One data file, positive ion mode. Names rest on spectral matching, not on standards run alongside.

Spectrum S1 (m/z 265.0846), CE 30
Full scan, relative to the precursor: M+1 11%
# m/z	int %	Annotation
70.066	2
84.045	3
90.055	12	C3H8NO2+
98.061	5	C5H8NO+
102.037	17	C4H8NS+
116.071	36	C5H10NO2+
122.071	42
123.075	2
130.032	7	C5H8NOS+
131.017	2
144.047	11	C6H10NOS+
148.042	100	C5H10NO2S+
158.027	2
176.038	2
201.068	3
219.079	29
265.084	6	C9H17N2O5S+ precursor
Interpretation: C9H17N2O5S+; most likely C9H16N2O5S as [M+H]+. No structure assigned. Likely class: Carboxylic acids and derivatives. RT = 117 s.
Chance of each structure for C9H16N2O5S [M+H]+: CC(NC(=O)C(C)SCC(N)C(=O)O)C(=O)O (in silico): 0.12; none of these: 0.88

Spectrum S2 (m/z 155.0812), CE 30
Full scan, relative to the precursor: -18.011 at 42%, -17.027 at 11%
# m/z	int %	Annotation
58.066	5	C3H8N+
67.055	10	C5H7+
70.029	6	C3H4NO+
71.050	6	C4H7O+
81.071	6	C6H9+
86.061	4
90.949	6
94.066	45	C6H8N+
95.086	11
96.056	6
106.944	6
108.960	9
109.102	8
110.061	25	C6H8NO+
112.076	5	C6H10NO+
113.020	4
118.944	6
120.045	24	C7H6NO+
127.076	4
137.072	100	C7H9N2O+
138.056	68	C7H8NO2+
155.082	63	C7H11N2O2+ precursor
Interpretation: C7H11N2O2+; most likely C7H10N2O2 as [M+H]+. No structure assigned. RT = 117 s

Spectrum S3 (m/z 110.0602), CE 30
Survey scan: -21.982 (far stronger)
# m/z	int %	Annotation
55.055	10	C4H7+
67.055	16	C5H7+
72.044	7	C3H6NO+
82.066	22	C5H8N+
83.049	9	C5H7O+
90.095	6
110.061	100	C6H8NO+ precursor
Interpretation: Ion formula C6H8NO+; adduct and structure open. RT = 118 s

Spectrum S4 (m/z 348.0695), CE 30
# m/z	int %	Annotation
84.045	4
97.029	5	C5H5O2+
98.984	2
129.066	2
130.051	3
136.062	100	C5H6N5+
152.057	3
156.011	5
164.994	2
174.022	3
192.033	10
219.946	6
237.958	9
285.017	3
348.069	5	C10H15N5O7P+ precursor
Interpretation: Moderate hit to adenosine 5'-monophosphate, c1nc2c(N)ncnc2n1C1OC(COP(=O)(O)O)C(O)C1O; C10H14N5O7P as [M+H]+. The formula is firmer than the structure. Alternative with the same formula: 3'-AMP (Nc1ncnc2c1ncn2C1OC(CO)C(OP(=O)(O)O)C1O). Belongs to Nucleosides, nucleotides, and analogues / Purine nucleotides. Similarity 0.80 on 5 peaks. RT = 119 s

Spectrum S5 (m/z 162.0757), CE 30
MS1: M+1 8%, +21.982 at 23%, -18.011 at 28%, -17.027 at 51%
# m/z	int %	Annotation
56.051	10	C3H6N+
74.061	48	C3H8NO+
84.045	13	C4H6NO+
84.961	2
98.060	5	C5H8NO+
102.055	35	C4H8NO2+
103.940	2
114.957	4
116.071	6	C5H10NO2+
116.973	3
117.980	3
120.066	100	C4H10NO3+
126.055	2
130.051	22	C5H8NO3+
144.065	16	C6H10NO3+
162.076	4	C6H12NO4+ precursor
Interpretation: C6H12NO4+; most likely C6H11NO4 as [M+H]+. No structure assigned. Likely class: Carboxylic acids and derivatives. RT = 119 s.
Chance of each structure for C6H11NO4 [M+H]+: N-acetyl-threonine, CC(=O)NC(C(=O)O)C(C)O: 0.35; none of these: 0.65

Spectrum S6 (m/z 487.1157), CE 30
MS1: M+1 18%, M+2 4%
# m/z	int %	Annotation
76.022	9	C2H6NS+
84.045	5	C4H6NO+
142.032	26	C6H8NOS+
156.067	100	C7H10NO3+
157.070	4
162.022	14
170.027	24	C7H8NO2S+
179.049	17
183.076	4
184.060	41	C8H10NO4+
197.059	19	C5H13N2O4S+
199.053	4	C8H11N2O2S+
227.049	4
231.081	3
245.058	17
263.069	3
273.053	4	C14H13N2S2+
281.083	2
287.073	7	C7H15N2O10+
291.067	16
309.076	17	C10H17N2O7S+
334.110	4
Interpretation: C15H27N4O10S2+; most likely C15H26N4O10S2 as [M+H]+. No structure assigned. Likely class: Carboxylic acids and derivatives. RT = 120 s.
Chance of each structure for C15H26N4O10S2 [M+H]+: CC(NC(CCC(=O)NC(CS)C(=O)NCC(=O)O)C(=O)O)C(=O)NCCS(=O)(=O)O (in silico): 0.19; none of these: 0.81

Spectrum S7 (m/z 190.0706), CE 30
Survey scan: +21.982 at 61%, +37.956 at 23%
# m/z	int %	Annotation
84.045	13	C4H6NO+
102.055	14	C4H8NO2+
130.051	100	C5H8NO3+ (piece *CC(N=C(C)O)C(=O)O)
131.054	3
144.101	7
148.061	21	C5H10NO4+
172.061	3	C7H10NO4+
Interpretation: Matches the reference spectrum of N-acetyl-dl-glutamic acid. Formula C7H11NO5, ion [M+H]+, structure CC(O)=NC(CCC(=O)O)C(=O)O. Belongs to Carboxylic acids and derivatives. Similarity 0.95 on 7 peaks. RT = 122 s

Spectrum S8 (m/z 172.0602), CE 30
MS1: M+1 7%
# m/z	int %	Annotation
72.045	3
84.045	24	C4H6NO+
89.071	8
102.056	19	C4H8NO2+
130.051	100	C5H8NO3+
131.054	2
144.065	3
Interpretation: Ion formula C7H10NO4+; adduct and structure open. Likely class: Carboxylic acids and derivatives. Possibly formed in the source. RT = 124 s

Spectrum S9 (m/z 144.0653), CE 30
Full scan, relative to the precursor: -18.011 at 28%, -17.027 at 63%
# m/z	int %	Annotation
51.025	23
71.050	24	C4H7O+
84.045	100	C4H6NO+
88.077	24	C4H10NO+
98.061	42	C5H8NO+
99.045	98	C5H7O2+
102.056	71	C4H8NO2+
116.973	35
127.039	36	C6H7O3+
144.065	57	C6H10NO3+ precursor
Interpretation: Ion formula C6H10NO3+; adduct and structure open. RT = 126 s

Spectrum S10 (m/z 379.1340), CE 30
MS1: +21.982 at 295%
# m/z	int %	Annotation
76.022	26
84.045	12	C4H6NO+
102.055	5	C4H8NO2+
130.051	100	C5H8NO3+
131.054	3
142.032	15
144.065	6	C6H10NO3+
148.061	17	C5H10NO4+
156.066	46	C7H10NO3+
162.022	23
170.027	19
172.061	25	C7H10NO4+
179.049	20
184.060	7
190.072	20	C7H12NO5+
199.055	3
202.072	10	C8H12NO5+
245.058	17
259.076	3
273.053	3
291.066	12
305.080	8
Interpretation: Ion formula C14H23N2O10+; adduct and structure open. Likely class: Carboxylic acids and derivatives. RT = 126 s.
Chance of each structure for C7H11NO5 [2M+H]+: N-acetyl-dl-glutamic acid, CC(=O)NC(CCC(=O)O)C(=O)O: 0.30; none of these: 0.70

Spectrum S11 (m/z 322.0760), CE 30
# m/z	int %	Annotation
76.022	4
84.045	64	C4H6NO+
85.029	10	C4H5O2+
102.055	20	C4H8NO2+
130.049	30	C5H8NO3+
148.043	15
156.030	11	C6H6NO4+
158.026	4
174.039	20	C6H8NO5+
176.036	4
193.066	5
194.046	49	C9H8NO4+
212.056	100	C9H10NO5+
213.058	5
222.040	27	C10H8NO5+
226.034	5	C9H8NO6+
230.065	3
240.049	54
241.053	3
258.063	32
276.073	8	C10H14NO8+
286.055	3
Interpretation: C11H16NO10+; most likely C11H15NO10 as [M+H]+. No structure assigned. Likely class: Carboxylic acids and derivatives. RT = 127 s.
Chance of each structure for C11H15NO10 [M+H]+: O=C(O)CCC(NC(=O)CC(O)(CC(=O)O)C(=O)O)C(=O)O: 0.30; O=C(O)CCC(NC(=O)C(O)(CC(=O)O)CC(=O)O)C(=O)O: 0.23; NC(CCC(=O)O)C(=O)OC(CC(=O)O)(CC(=O)O)C(=O)O: 0.05; none of these: 0.42

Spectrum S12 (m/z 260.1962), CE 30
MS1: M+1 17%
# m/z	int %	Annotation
84.081	100	C5H10N+
85.085	2
86.097	2	C5H12N+
100.076	3
101.108	8	C5H13N2+
129.102	26	C6H13N2O+
130.086	4	C6H12NO2+
147.113	23	C6H15N2O2+
184.029	3
197.164	2
213.123	2
214.029	3
226.144	2
242.187	2	C12H24N3O2+
243.170	22
260.199	25	C12H26N3O3+ precursor
Interpretation: [M+H]+ of H-Lys-Leu-OH (C12H25N3O3); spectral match. CC(C)CC(NC(=O)C(N)CCCCN)C(=O)O The spectrum does not separate it from Lysyl-Isoleucine (CCC(C)C(NC(=O)C(N)CCCCN)C(=O)O). Belongs to Carboxylic acids and derivatives. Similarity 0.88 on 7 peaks. RT = 127 s

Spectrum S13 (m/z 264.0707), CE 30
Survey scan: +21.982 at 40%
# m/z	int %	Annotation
69.917	51
74.097	25
76.076	29	C3H10NO+
84.045	48	C4H6NO+
88.077	13	C4H10NO+
102.055	33	C4H8NO2+
116.035	23	C4H6NO3+
122.072	69	C8H10O+•
130.051	91	C5H8NO3+
136.039	78	C7H6NO2+
136.938	8
144.049	16
148.043	33
154.050	47	C7H8NO3+
164.035	84	C8H6NO3+
166.050	11	C8H8NO3+
177.129	8
182.045	100	C8H8NO4+
200.055	52	C8H10NO5+
210.041	47	C9H8NO5+
218.065	17
228.049	23
Interpretation: C9H14NO8+; most likely C9H13NO8 as [M+H]+. No structure assigned. Likely class: Carboxylic acids and derivatives. RT = 129 s

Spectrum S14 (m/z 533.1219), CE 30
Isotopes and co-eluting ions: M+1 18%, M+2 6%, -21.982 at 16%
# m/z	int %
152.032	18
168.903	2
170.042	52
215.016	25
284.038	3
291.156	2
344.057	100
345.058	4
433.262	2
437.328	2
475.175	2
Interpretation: No confident match or formula. RT = 129 s

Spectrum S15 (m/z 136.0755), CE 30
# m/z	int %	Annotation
55.935	4
84.960	5
90.949	7
91.055	100	C7H7+
95.050	6	C6H7O+
107.049	13	C7H7O+
109.066	6	C7H9O+
115.140	3
118.066	6	C8H8N+
119.049	63	C8H7O+
Interpretation: Ion formula C8H10NO+; adduct and structure open. Possibly formed in the source. RT = 129 s

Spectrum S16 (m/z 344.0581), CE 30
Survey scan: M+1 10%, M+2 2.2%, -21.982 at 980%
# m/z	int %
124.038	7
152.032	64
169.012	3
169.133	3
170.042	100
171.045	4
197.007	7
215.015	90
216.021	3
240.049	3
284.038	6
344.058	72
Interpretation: No annotation. RT = 130 s

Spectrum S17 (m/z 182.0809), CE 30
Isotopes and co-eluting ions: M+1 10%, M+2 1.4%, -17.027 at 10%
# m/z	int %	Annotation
119.049	11	C8H7O+
123.044	23	C7H7O2+
136.076	100	C8H10NO+
137.080	4
147.045	16	C9H7O2+
165.054	63	C9H9O3+
166.058	3
182.082	8	C9H12NO3+ precursor
Interpretation: [M+H]+, C9H11NO3, NC(Cc1ccc(O)cc1)C(=O)O, Tyrosine [level 2]. Belongs to Organic acids and derivatives > Carboxylic acids and derivatives. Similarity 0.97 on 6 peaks. RT = 130 s

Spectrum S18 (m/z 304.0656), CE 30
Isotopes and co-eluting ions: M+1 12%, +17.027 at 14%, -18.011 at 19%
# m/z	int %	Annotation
56.050	4
72.082	5	C4H10N+
84.045	48	C4H6NO+
85.029	11	C4H5O2+
102.055	21	C4H8NO2+
129.019	4
130.051	9	C5H8NO3+
138.019	3
156.030	13	C6H6NO4+
156.150	8
166.050	8	C8H8NO3+
174.039	16	C6H8NO5+
176.034	3
180.030	3
184.060	4	C8H10NO4+
194.046	59	C9H8NO4+
212.056	100	C9H10NO5+
213.058	4
222.040	17	C10H8NO5+
232.111	12
240.049	19
258.063	6	C10H12NO7+
Interpretation: Ion formula C11H14NO9+; adduct and structure open. Likely class: Carboxylic acids and derivatives. RT = 131 s.
Chance of each structure: O=C(O)CCC(C(=O)O)N1C(=O)CC(O)(CC(=O)O)C1=O as [M+H]+: 0.18; O=C(O)CCC(NC(=O)CC(O)(CC(=O)O)C(=O)O)C(=O)O as [M+H-H2O]+: 0.07; none of these: 0.75

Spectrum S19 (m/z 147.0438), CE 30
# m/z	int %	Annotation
84.045	3
91.055	10	C7H7+
103.055	6	C8H7+
119.049	100	C8H7O+
120.052	4
130.051	3
147.045	47	C9H7O2+ precursor
Interpretation: Ion formula C9H7O2+; adduct and structure open. Possibly formed in the source. RT = 131 s

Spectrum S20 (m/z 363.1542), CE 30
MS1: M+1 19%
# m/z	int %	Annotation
76.022	2
119.049	3
123.044	7	C7H7O2+
136.076	72	C8H10NO+
137.079	3
140.072	3
147.045	6	C9H7O2+
162.021	2
165.054	100	C9H9O3+
166.058	5
182.082	93	C9H12NO3+
183.084	4
Interpretation: Ion formula C18H23N2O6+; adduct and structure open. Likely class: Carboxylic acids and derivatives. RT = 131 s

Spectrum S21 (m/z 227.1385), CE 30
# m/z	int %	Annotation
57.071	7	C4H9+
62.021	4
69.071	7	C5H9+
70.066	6	C4H8N+
83.086	6	C6H11+
84.082	100	C5H10N+
93.071	5	C7H9+
95.086	7	C7H11+
116.071	13	C5H10NO2+
121.102	5	C9H13+
123.118	4
135.117	5	C10H15+
136.076	28	C8H10NO+
140.934	4
152.036	4
165.054	32
180.083	16
182.082	26	C9H12NO3+
184.101	12
191.051	7
209.063	5
227.140	41	C11H19N2O3+ precursor
Interpretation: C11H19N2O3+; most likely C11H18N2O3 as [M+H]+. No structure assigned. Likely class: Carboxylic acids and derivatives. RT = 132 s

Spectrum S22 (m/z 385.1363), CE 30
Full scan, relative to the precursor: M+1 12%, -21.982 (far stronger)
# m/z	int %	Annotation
72.024	7
78.022	3
110.072	11
156.077	20
165.054	6	C9H9O3+
182.080	5	C7H13NNaO3+
187.931	4
200.037	3
204.062	100
205.067	9
357.046	3
379.839	4
Interpretation: Ion formula C18H22N2NaO6+; adduct and structure open. This ion alone may not settle the call. RT = 133 s

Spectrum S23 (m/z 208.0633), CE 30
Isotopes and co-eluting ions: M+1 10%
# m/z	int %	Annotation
58.996	5	C2H3S+
76.022	25	C2H6NS+
86.991	8	C3H3OS+
89.941	5
90.056	5	C3H8NO2+
100.022	12	C4H6NS+
102.037	12	C4H8NS+
104.071	20	C4H10NO2+
105.001	8	C3H5O2S+
116.984	9
119.016	100	C4H7O2S+
131.017	5	C5H7O2S+
134.010	18
135.946	13
148.043	55	C5H10NO2S+
149.059	7
153.956	6
162.059	82	C6H12NO2S+
179.971	6
190.053	5
191.038	31	C7H11O4S+
208.066	9	C7H14NO4S+ precursor
Interpretation: C7H14NO4S+; most likely C7H13NO4S as [M+H]+. No structure assigned. Likely class: Carboxylic acids and derivatives. RT = 136 s

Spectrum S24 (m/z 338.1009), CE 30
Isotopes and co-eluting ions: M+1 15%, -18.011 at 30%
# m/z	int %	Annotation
84.045	4	C4H6NO+
99.055	14	C4H7N2O+
106.032	7	C3H8NOS+
127.050	9	C5H7N2O2+
130.051	10	C5H8NO3+
134.028	2
145.061	100	C5H9N2O3+
146.064	2
181.061	4	C8H9N2O3+
199.071	15	C8H11N2O4+
209.059	5	C6H13N2O4S+
211.072	3
256.092	5
274.104	5	C10H16N3O6+
Interpretation: C11H20N3O7S+; most likely C11H19N3O7S as [M+H]+. No structure assigned. Likely class: Carboxylic acids and derivatives. RT = 137 s

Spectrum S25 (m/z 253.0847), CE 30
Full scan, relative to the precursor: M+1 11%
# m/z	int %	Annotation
57.071	10	C4H9+
60.045	13	C2H6NO+
60.969	5
70.066	5	C4H8N+
74.024	5	C2H4NO2+
75.027	6	C3H7S+
84.081	5	C5H10N+
95.086	9	C7H11+
98.984	29
103.922	5
130.049	9	C5H8NO3+
134.028	11	C4H8NO2S+
154.049	8
159.077	5	C6H11N2O3+
166.054	51	C5H12NO3S+
171.077	11	C7H11N2O3+
189.087	100	C7H13N2O4+
197.117	9
208.097	11
218.800	6
248.789	5
253.083	14	C8H17N2O5S+ precursor
Interpretation: C8H17N2O5S+; most likely C8H16N2O5S as [M+H]+. No structure assigned. Likely class: Carboxylic acids and derivatives. RT = 137 s

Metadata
Organism: Homo sapiens
MS platform: Agilent 6545 QTOF
Strain: MDA-MB-231
Genotype: control (empty vector)
Material: breast cancer cells
Extract: 80% methanol
Run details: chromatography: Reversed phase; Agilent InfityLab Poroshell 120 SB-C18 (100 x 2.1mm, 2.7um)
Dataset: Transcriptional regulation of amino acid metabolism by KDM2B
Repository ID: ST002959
